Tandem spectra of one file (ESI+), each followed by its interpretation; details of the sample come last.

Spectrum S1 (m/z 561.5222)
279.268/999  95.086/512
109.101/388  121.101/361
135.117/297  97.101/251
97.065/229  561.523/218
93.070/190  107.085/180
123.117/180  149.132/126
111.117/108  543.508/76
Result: Likely formula C37H68O3 ([M+H]+, ion C37H69O3+). It comes off at 3453 s.
Fragment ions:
93.070: C7H9+
95.086: C7H11+
97.065: C6H9O+
97.101: C7H13+
107.085: C8H11+
109.101: C8H13+
111.117: C8H15+
121.101: C9H13+
123.117: C9H15+
135.117: C10H15+
149.132: C11H17+
279.268: C19H35O+
561.523: C37H69O3+ precursor

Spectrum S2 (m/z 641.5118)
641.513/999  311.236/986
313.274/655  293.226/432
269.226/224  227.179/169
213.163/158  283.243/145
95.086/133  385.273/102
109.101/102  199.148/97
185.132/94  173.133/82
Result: Best ion formula, uncertain: C41H69O5+. It comes off at 3476 s.
Fragment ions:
95.086: C7H11+
109.101: C8H13+
173.133: C13H17+
185.132: C14H17+
199.148: C15H19+
213.163: C16H21+
227.179: C17H23+
269.226: C20H29+
283.243: C21H31+
293.226: C22H29+
311.236: C22H31O+
313.274: C19H37O3+
385.273: C25H37O3+
641.513: C41H69O5+ precursor

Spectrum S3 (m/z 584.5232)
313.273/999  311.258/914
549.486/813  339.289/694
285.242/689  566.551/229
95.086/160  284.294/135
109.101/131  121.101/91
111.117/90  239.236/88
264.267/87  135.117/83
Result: Lipid: DG 32:1 (C35H66O5, [M+NH4]+). Sum composition; the individual chains are not resolved. It comes off at 3486 s.
Fragment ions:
95.086: C7H11+
109.101: C8H13+
111.117: C8H15+
121.101: C9H13+
135.117: C10H15+
239.236: C16H31O+
264.267: C18H34N+
284.294: C18H38NO+
285.242: C17H33O3+
311.258: C19H35O3+
313.273: C19H37O3+
339.289: C21H39O3+
549.486: C35H65O4+ loss of H2O + NH3

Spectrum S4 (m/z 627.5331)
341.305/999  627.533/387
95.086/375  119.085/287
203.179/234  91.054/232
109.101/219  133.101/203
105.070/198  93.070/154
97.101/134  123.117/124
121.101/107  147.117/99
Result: Likely formula C41H72O5 ([M+H-H2O]+, ion C41H71O4+). It comes off at 3381 s.
Fragment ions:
91.054: C7H7+
93.070: C7H9+
95.086: C7H11+
97.101: C7H13+
105.070: C8H9+
109.101: C8H13+
119.085: C9H11+
121.101: C9H13+
123.117: C9H15+
133.101: C10H13+
147.117: C11H15+
203.179: C15H23+
341.305: C21H41O3+
627.533: C41H71O4+ precursor

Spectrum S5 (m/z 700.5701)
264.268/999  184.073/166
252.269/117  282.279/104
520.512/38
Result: HexCer 18:1;O2/16:0, C40H77NO8, [M+H]+; hexosylceramide by its class-specific fragments. It comes off at 3111 s.
Fragment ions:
252.269: C17H34N+
264.268: C18H34N+
282.279: C18H36NO+

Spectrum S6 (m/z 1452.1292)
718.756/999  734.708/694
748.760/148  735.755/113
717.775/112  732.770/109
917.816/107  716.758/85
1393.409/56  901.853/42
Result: No confident match or formula. It comes off at 3273 s.

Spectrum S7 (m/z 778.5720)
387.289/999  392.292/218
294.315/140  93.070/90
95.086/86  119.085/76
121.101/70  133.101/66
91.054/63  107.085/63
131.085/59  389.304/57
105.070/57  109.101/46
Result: Composition C45H81NO7P+; not identified further. It comes off at 3496 s.
Fragment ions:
91.054: C7H7+
93.070: C7H9+
95.086: C7H11+
105.070: C8H9+
107.085: C8H11+
109.101: C8H13+
119.085: C9H11+
121.101: C9H13+
131.085: C10H11+
133.101: C10H13+
294.315: C20H40N+
387.289: C25H39O3+
389.304: C25H41O3+

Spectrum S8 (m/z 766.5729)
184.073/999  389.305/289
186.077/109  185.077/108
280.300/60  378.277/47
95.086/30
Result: Level 3: PC O-36:5 | C44H80NO7P | [M+H]+. It comes off at 3512 s.
Fragment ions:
184.073: C5H15NO4P+
280.300: C19H38N+
389.305: C25H41O3+

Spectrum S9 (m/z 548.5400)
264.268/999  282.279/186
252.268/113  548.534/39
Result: Fragments are those of a ceramide. Mass fits Cer 18:1;O2/18:0, C36H71NO3, as [M+H-H2O]+. It comes off at 3504 s.
Fragment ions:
252.268: C17H34N+
264.268: C18H34N+
282.279: C18H36NO+
548.534: C36H70NO2+ precursor

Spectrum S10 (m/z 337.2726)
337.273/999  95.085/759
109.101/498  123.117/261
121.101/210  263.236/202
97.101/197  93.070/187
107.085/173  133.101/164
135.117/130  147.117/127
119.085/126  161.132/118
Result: Composition C21H37O3+; not identified further. May be an in-source fragment. It comes off at 3529 s.
Fragment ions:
93.070: C7H9+
95.085: C7H11+
97.101: C7H13+
107.085: C8H11+
109.101: C8H13+
119.085: C9H11+
121.101: C9H13+
123.117: C9H15+
133.101: C10H13+
135.117: C10H15+
147.117: C11H15+ loss of C10H22O3
161.132: C12H17+ loss of C9H20O3
263.236: C18H31O+ loss of C3H6O2
337.273: C21H37O3+ precursor

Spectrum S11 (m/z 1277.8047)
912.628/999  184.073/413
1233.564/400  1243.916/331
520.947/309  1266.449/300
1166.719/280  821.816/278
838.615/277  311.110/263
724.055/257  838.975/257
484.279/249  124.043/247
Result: No annotation. It comes off at 3106 s.

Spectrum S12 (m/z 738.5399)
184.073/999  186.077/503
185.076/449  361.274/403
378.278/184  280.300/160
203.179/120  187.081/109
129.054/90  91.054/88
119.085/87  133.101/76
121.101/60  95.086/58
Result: Lipid: PC O-34:5 (C42H76NO7P, [M+H]+). It comes off at 3371 s.
Fragment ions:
91.054: C7H7+
95.086: C7H11+
119.085: C9H11+
121.101: C9H13+
129.054: C6H9O3+
133.101: C10H13+
184.073: C5H15NO4P+
186.077: C8H12NO4+
203.179: C15H23+
280.300: C19H38N+
361.274: C23H37O3+

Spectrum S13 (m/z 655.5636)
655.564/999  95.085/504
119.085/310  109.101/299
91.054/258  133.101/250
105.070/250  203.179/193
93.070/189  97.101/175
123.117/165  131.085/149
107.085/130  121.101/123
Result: Likely formula C43H76O5 ([M+H-H2O]+, ion C43H75O4+). Class: Glycerolipids. It comes off at 3117 s.
Fragment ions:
91.054: C7H7+
93.070: C7H9+
95.085: C7H11+
97.101: C7H13+
105.070: C8H9+
107.085: C8H11+
109.101: C8H13+
119.085: C9H11+
121.101: C9H13+
123.117: C9H15+
131.085: C10H11+
133.101: C10H13+
203.179: C15H23+
655.564: C43H75O4+ precursor

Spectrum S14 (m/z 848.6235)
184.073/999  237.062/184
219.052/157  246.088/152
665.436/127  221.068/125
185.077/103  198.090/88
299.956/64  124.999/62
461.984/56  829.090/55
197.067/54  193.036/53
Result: Unassigned. It comes off at 3225 s.

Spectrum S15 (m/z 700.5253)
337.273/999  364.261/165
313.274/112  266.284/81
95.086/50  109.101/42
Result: PE O-34:3, C39H74NO7P, [M+H]+ (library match). It comes off at 3320 s.
Fragment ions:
95.086: C7H11+
109.101: C8H13+
266.284: C18H36N+
313.274: C19H37O3+
337.273: C21H37O3+

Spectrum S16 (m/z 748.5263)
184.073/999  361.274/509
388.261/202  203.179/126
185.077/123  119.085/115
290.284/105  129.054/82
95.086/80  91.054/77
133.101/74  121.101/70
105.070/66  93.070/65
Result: Composition C43H75NO7P+; not identified further. Class: Glycerophospholipids. It comes off at 3170 s.
Fragment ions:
91.054: C7H7+
93.070: C7H9+
95.086: C7H11+
105.070: C8H9+
119.085: C9H11+
121.101: C9H13+
129.054: C6H9O3+
133.101: C10H13+
184.073: C5H15NO4P+
203.179: C15H23+
290.284: C20H36N+
361.274: C23H37O3+

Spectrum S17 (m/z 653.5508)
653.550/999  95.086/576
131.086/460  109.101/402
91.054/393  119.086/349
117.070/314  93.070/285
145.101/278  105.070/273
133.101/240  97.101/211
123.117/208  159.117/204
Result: Composition C43H73O4+; not identified further. It comes off at 3403 s.
Fragment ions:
91.054: C7H7+
93.070: C7H9+
95.086: C7H11+
97.101: C7H13+
105.070: C8H9+
109.101: C8H13+
117.070: C9H9+
119.086: C9H11+
123.117: C9H15+
131.086: C10H11+
133.101: C10H13+
145.101: C11H13+
159.117: C12H15+
653.550: C43H73O4+ precursor

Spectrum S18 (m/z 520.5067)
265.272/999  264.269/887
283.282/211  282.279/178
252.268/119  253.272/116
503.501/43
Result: Lipid: Cer 18:1;O2/16:0 (C34H67NO3, [M+H-H2O]+). Double-bond positions are not determined. It comes off at 3328 s.
Fragment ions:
252.268: C17H34N+
264.269: C18H34N+
282.279: C18H36NO+

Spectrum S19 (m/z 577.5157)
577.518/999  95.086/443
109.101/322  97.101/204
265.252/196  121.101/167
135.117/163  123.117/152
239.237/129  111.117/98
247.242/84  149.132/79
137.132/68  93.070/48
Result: Composition C37H69O4+; not identified further. It comes off at 3347 s.
Fragment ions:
93.070: C7H9+
95.086: C7H11+
97.101: C7H13+
109.101: C8H13+
111.117: C8H15+
121.101: C9H13+
123.117: C9H15+
135.117: C10H15+
137.132: C10H17+
149.132: C11H17+
239.237: C16H31O+
247.242: C18H31+
265.252: C18H33O+
577.518: C37H69O4+ precursor

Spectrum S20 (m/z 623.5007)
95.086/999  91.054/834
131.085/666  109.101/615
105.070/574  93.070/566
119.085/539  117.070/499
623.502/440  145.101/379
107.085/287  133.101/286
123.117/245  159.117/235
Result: Likely formula C41H68O5 ([M+H-H2O]+, ion C41H67O4+). It comes off at 3141 s.
Fragment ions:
91.054: C7H7+
93.070: C7H9+
95.086: C7H11+
105.070: C8H9+
107.085: C8H11+
109.101: C8H13+
117.070: C9H9+
119.085: C9H11+
123.117: C9H15+
131.085: C10H11+
133.101: C10H13+
145.101: C11H13+
159.117: C12H15+
623.502: C41H67O4+ precursor

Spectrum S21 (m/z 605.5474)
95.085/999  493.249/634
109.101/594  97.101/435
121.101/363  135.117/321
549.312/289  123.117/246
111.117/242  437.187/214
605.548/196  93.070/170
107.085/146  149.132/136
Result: Likely formula C39H74O5 ([M+H-H2O]+, ion C39H73O4+). It comes off at 3133 s.
Fragment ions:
93.070: C7H9+
95.085: C7H11+
97.101: C7H13+
107.085: C8H11+
109.101: C8H13+
111.117: C8H15+
121.101: C9H13+
123.117: C9H15+
135.117: C10H15+
149.132: C11H17+
605.548: C39H73O4+ precursor

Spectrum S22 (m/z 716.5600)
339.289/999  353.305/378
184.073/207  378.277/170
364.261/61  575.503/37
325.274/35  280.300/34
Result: Likely formula C40H78NO7P ([M+H]+, ion C40H79NO7P+). It comes off at 3534 s.
Fragment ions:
184.073: C5H15NO4P+
339.289: C21H39O3+
353.305: C22H41O3+

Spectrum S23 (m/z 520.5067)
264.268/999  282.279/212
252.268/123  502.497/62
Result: Cer 18:1;O2/16:0, C34H67NO3, [M+H-H2O]+; ceramide by its class-specific fragments. It comes off at 3115 s.
Fragment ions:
252.268: C17H34N+
264.268: C18H34N+
282.279: C18H36NO+
502.497: C34H64NO+ loss of H2O

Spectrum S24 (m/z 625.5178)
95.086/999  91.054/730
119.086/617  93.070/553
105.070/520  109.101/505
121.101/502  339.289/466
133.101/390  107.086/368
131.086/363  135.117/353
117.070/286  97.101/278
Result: Likely formula C41H70O5 ([M+H-H2O]+, ion C41H69O4+). It comes off at 3218 s.
Fragment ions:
91.054: C7H7+
93.070: C7H9+
95.086: C7H11+
97.101: C7H13+
105.070: C8H9+
107.086: C8H11+
109.101: C8H13+
117.070: C9H9+
119.086: C9H11+
121.101: C9H13+
131.086: C10H11+
133.101: C10H13+
135.117: C10H15+
339.289: C21H39O3+

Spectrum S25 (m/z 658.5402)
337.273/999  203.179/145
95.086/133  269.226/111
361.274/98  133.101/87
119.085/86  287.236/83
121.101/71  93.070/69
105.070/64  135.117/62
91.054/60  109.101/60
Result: Best ion formula, uncertain: C41H72NO5+. It comes off at 3411 s.
Fragment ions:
91.054: C7H7+
93.070: C7H9+
95.086: C7H11+
105.070: C8H9+
109.101: C8H13+
119.085: C9H11+
121.101: C9H13+
133.101: C10H13+
135.117: C10H15+
203.179: C15H23+
269.226: C20H29+
287.236: C20H31O+
337.273: C21H37O3+
361.274: C23H37O3+

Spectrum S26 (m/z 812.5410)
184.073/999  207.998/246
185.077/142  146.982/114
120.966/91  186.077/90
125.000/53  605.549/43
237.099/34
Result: Lipid PS 38:4 (C44H78NO10P, [M+H]+); chains and positions are not fixed. It comes off at 3237 s.
Fragment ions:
125.000: C2H6O4P+
184.073: C5H15NO4P+
605.549: C39H73O4+

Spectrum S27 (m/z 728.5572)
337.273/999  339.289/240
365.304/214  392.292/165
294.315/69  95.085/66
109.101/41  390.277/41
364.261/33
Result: Likely formula C41H78NO7P ([M+H]+, ion C41H79NO7P+). It comes off at 3523 s.
Fragment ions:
95.085: C7H11+
109.101: C8H13+
294.315: C20H40N+
337.273: C21H37O3+
339.289: C21H39O3+
365.304: C23H41O3+

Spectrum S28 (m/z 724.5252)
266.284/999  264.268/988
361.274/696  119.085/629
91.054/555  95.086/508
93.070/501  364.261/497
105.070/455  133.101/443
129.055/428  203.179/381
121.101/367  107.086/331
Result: Composition C41H75NO7P+; not identified further. It comes off at 3423 s.
Fragment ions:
91.054: C7H7+
93.070: C7H9+
95.086: C7H11+
105.070: C8H9+
107.086: C8H11+
119.085: C9H11+
121.101: C9H13+
129.055: C6H9O3+
133.101: C10H13+
203.179: C15H23+
264.268: C18H34N+
266.284: C18H36N+
361.274: C23H37O3+

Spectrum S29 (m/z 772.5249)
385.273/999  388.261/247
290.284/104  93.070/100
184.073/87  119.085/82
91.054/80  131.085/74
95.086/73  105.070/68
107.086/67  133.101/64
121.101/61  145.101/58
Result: Likely formula C45H74NO7P ([M+H]+, ion C45H75NO7P+). It comes off at 3124 s.
Fragment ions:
91.054: C7H7+
93.070: C7H9+
95.086: C7H11+
105.070: C8H9+
107.086: C8H11+
119.085: C9H11+
121.101: C9H13+
131.085: C10H11+
133.101: C10H13+
145.101: C11H13+
184.073: C5H15NO4P+
290.284: C20H36N+

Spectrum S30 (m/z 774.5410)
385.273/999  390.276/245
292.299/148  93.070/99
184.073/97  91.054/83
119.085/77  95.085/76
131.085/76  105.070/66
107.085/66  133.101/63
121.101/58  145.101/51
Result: C45H76NO7P, seen as [M+H]+: PE O-40:8. Only the total of carbons and double bonds is known. It comes off at 3300 s.
Fragment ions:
91.054: C7H7+
93.070: C7H9+
95.085: C7H11+
105.070: C8H9+
107.085: C8H11+
119.085: C9H11+
121.101: C9H13+
131.085: C10H11+
133.101: C10H13+
145.101: C11H13+
184.073: C5H15NO4P+
292.299: C20H38N+

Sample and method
Source: Mus musculus; MERS coronavirus
Acquired on: LTQ Orbitrap Velos
This injection: strain: C57BL/6J-hDPP4; treatment: icMERS-CoV MA1 infection, 5x10^6 pfu; method: lipidomics LC-MS/MS positive mode, LTQ Orbitrap Velos, HSS T3; dose: 5x10^6 pfu; material: lung; time: day 4
Dataset: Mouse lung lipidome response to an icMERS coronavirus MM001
